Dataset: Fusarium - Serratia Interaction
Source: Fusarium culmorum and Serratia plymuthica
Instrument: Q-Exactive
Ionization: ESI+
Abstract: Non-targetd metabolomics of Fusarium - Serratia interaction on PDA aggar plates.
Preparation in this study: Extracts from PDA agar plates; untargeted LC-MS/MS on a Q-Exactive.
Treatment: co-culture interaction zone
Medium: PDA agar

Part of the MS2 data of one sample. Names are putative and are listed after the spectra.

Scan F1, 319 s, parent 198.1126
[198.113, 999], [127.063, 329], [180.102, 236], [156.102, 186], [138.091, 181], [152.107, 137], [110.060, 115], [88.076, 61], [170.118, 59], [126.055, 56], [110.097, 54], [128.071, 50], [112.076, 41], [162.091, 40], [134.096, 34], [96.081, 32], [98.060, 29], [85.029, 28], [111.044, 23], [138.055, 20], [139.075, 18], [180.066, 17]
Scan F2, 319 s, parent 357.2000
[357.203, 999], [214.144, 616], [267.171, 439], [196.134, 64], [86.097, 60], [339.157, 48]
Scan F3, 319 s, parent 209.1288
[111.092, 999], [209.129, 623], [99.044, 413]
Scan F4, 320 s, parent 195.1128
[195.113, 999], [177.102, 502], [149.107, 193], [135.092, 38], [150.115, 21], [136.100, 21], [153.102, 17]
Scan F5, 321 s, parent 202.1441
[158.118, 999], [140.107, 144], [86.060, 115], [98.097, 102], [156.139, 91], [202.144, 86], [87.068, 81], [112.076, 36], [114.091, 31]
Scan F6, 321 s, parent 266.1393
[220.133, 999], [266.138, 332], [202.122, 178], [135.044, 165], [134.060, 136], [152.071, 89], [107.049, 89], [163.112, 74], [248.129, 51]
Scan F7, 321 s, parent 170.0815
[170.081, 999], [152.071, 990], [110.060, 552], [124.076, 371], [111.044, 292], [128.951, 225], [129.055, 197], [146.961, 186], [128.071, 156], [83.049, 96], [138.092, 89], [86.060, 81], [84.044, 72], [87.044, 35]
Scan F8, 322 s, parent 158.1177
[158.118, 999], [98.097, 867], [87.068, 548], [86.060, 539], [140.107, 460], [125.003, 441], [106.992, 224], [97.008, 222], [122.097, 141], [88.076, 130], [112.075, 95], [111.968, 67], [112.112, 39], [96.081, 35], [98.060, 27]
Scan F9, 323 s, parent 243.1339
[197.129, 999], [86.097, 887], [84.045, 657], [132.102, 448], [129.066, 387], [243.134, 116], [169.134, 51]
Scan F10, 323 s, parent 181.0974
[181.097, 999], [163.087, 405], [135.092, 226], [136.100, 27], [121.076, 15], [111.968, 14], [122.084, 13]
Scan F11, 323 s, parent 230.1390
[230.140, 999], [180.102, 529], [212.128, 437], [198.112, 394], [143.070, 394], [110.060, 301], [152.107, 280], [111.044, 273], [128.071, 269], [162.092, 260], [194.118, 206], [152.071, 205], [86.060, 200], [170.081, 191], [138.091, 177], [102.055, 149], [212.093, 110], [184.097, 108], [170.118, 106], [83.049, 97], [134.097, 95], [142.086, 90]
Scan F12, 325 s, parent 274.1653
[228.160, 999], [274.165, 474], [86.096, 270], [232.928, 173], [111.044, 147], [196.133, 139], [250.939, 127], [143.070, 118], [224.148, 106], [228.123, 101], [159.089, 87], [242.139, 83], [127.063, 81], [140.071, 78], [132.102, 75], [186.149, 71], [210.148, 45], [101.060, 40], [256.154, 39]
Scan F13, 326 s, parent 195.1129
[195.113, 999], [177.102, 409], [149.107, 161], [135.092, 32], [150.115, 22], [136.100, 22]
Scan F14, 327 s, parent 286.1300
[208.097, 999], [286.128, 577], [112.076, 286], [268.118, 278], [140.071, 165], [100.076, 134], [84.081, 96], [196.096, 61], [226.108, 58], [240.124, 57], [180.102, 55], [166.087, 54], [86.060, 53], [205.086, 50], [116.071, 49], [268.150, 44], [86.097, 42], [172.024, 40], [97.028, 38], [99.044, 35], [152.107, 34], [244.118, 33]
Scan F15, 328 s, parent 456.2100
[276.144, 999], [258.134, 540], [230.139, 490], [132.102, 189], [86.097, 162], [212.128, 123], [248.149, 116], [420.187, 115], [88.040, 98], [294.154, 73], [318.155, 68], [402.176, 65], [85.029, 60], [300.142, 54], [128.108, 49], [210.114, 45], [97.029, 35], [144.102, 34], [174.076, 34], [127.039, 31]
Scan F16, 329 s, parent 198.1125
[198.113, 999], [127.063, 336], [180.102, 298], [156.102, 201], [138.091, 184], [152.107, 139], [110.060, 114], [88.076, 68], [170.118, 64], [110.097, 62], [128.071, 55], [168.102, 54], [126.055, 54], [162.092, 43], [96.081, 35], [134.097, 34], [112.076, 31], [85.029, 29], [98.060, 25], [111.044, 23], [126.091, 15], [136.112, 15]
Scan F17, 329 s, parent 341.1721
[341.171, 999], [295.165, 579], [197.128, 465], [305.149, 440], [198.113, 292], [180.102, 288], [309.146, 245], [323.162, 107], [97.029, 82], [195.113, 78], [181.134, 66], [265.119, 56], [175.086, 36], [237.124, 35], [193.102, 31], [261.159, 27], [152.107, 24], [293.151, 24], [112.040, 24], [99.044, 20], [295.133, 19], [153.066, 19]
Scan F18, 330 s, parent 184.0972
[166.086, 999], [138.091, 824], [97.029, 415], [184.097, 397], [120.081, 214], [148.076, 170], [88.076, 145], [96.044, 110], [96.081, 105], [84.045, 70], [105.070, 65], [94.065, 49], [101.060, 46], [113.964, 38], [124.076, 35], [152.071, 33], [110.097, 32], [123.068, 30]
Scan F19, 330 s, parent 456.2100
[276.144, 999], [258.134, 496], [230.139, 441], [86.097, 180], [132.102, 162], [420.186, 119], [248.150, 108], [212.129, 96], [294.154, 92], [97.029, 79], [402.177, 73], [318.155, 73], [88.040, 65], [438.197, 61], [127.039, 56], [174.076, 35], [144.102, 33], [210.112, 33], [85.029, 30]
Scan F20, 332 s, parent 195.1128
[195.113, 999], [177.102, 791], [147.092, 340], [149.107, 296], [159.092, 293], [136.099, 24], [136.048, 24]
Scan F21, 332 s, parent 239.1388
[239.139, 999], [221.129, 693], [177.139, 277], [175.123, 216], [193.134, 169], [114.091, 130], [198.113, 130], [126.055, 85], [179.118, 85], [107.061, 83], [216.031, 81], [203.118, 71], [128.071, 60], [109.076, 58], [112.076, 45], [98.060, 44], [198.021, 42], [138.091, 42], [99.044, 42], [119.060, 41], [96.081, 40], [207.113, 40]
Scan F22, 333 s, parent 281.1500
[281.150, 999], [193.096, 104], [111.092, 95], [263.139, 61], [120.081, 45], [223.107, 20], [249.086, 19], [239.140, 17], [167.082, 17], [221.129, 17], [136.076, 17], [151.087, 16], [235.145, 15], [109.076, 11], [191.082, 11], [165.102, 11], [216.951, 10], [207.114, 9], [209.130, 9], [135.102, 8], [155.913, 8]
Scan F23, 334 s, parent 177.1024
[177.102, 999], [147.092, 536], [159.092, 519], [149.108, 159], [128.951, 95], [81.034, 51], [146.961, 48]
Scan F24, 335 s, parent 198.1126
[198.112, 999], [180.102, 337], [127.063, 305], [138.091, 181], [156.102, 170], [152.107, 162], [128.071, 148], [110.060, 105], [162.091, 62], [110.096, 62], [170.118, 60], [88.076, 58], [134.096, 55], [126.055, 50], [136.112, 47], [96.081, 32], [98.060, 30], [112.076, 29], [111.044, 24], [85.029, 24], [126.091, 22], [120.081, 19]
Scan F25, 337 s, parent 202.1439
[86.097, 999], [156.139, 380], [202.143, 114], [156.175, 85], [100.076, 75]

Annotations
F1 (198.1126): Fragments: 180.102 C10H14NO2+, 156.102 C8H14NO2+, 152.107 C9H14NO+, 138.091 C8H12NO+. Ion formula C10H16NO3+; adduct and structure open.
F2 (357.2000): Unassigned.
F3 (209.1288): Ion formula C11H17N2O2+; adduct and structure open.
F4 (195.1128): Fragments: 177.102 C10H13N2O+, 149.107 C9H13N2+, 135.092 C8H11N2+. Ion formula C10H15N2O2+; adduct and structure open.
F5 (202.1441): Main product ions: 158.118 C8H16NO2+, 140.107 C8H14NO+, 86.060 C4H8NO+. Ion C10H20NO3+, likely [M+H]+ of C10H19NO3; structure open. Class: Carboxylic acids and derivatives.
Ranked candidates for C10H19NO3 [M+H]+: CC(=O)C(C)NC(CC(C)C)C(=O)O (in silico): 13%; other: 87%
F6 (266.1393): Fragment formulas: 220.133 C13H18NO2+, 202.122 C13H16NO+. Ion formula C14H20NO4+; adduct and structure open.
F7 (170.0815): Fragments: 152.071 C8H10NO2+, 124.076 C7H10NO+, 111.044 C6H7O2+, 110.060 C6H8NO+. Ion formula C8H12NO3+; adduct and structure open.
F8 (158.1177): Ion formula C8H16NO2+; adduct and structure open.
F9 (243.1339): Peaks explained: 197.129 C10H17N2O2+, 132.102 C6H14NO2+, 86.097 C5H12N+, 84.045 C4H6NO+. Ion C11H19N2O4+, likely [M+H]+ of C11H18N2O4; structure open.
Ranked candidates for C11H18N2O4 [M+H]+: 3-(5-butan-2-yl-3,6-dioxopiperazin-2-yl)propanoic acid, CCC(C)C1NC(=O)C(CCC(=O)O)NC1=O: 7%; PyroglutamylIsoleucine, CCC(C)C(NC(=O)C1CCC(=O)N1)C(=O)O: 6%; Pyroglutamylleucine, CC(C)CC(NC(=O)C1CCC(=O)N1)C(=O)O: 5%; other: 82%
F10 (181.0974): Ion formula C9H13N2O2+; adduct and structure open.
F11 (230.1390): Ion formula C11H20NO4+; adduct and structure open.
F12 (274.1653): Ion C13H24NO5+, likely [M+H]+ of C13H23NO5; structure open.
F13 (195.1129): Ion formula C10H15N2O2+; adduct and structure open.
F14 (286.1300): Fragments: 208.097 C11H14NO3+, 112.076 C6H10NO+. Ion formula C13H20NO6+; adduct and structure open.
F15 (456.2100): Fragments: 276.144 C12H22NO6+, 258.134 C12H20NO5+, 230.139 C11H20NO4+. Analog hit: a known compound | CC(C)CC(NC(C=O)C(O)C(O)C(O)CO)C(=O)O | [M+H]+ | delta +162.0528 | +C6H10O5. Likely C18H33NO12, observed as [M+H]+. The formula is firmer than the structure.
F16 (198.1125): Ion formula C10H16NO3+; adduct and structure open.
F17 (341.1721): Ion formula C16H25N2O6+; adduct and structure open.
Ranked candidates for C16H24N2O6 [M+H]+: Miridesap, O=C(O)C1CCCN1C(=O)CCCCC(=O)N1CCCC1C(=O)O: 18%; other: 82%
F18 (184.0972): Ion C9H14NO3+, likely [M+H]+ of C9H13NO3; structure open.
F19 (456.2100): Ion C18H34NO12+, likely [M+H]+ of C18H33NO12; structure open.
Ranked candidates for C18H33NO12 [M+H]+: CC(C)CC(NCC1(O)OCC(O)C(OC2OC(CO)C(O)C(O)C2O)C1O)C(=O)O: 21%; CC(C)CC(NCC1(O)OC(CO)C(OC2OC(CO)C(O)C(O)C2O)C1O)C(=O)O: 13%; other: 66%
F20 (195.1128): Ion C10H15N2O2+, likely [M+H]+ of C10H14N2O2; structure open.
Ranked candidates for C10H14N2O2 [M+H]+: 4-(5,6-dimethylpyrazin-2-yl)but-3-ene-1,2-diol, Cc1ncc(C=CC(O)CO)nc1C: 7%; Cc1cnc(C=CC(O)CO)c(C)n1 (in silico): 4%; other: 89%
F21 (239.1388): Ion formula C12H19N2O3+; adduct and structure open.
F22 (281.1500): Ion C14H21N2O4+, likely [M+H]+ of C14H20N2O4; structure open.
F23 (177.1024): Main product ions: 159.092 C10H11N2+, 149.108 C9H13N2+, 147.092 C9H11N2+, 81.034 C5H5O+. Ion formula C10H13N2O+; adduct and structure open.
F24 (198.1126): Ion formula C10H16NO3+; adduct and structure open.
F25 (202.1439): Ion C10H20NO3+, likely [M+H]+ of C10H19NO3; structure open.
Ranked candidates for C10H19NO3 [M+H]+: C4:0 N-Acyl Leucine, CCCC(=O)NC(CC(C)C)C(=O)O: 34%; N-butyryl-isoleucine, CCCC(=O)NC(C(=O)O)C(C)CC: 6%; 3-methyl-2-(2-methylpropanoylamino)pentanoic acid, CCC(C)C(NC(=O)C(C)C)C(=O)O: 4%; 4-methyl-2-(2-methylpropanoylamino)pentanoic acid, CC(C)CC(NC(=O)C(C)C)C(=O)O (in silico): 3%; other: 53%
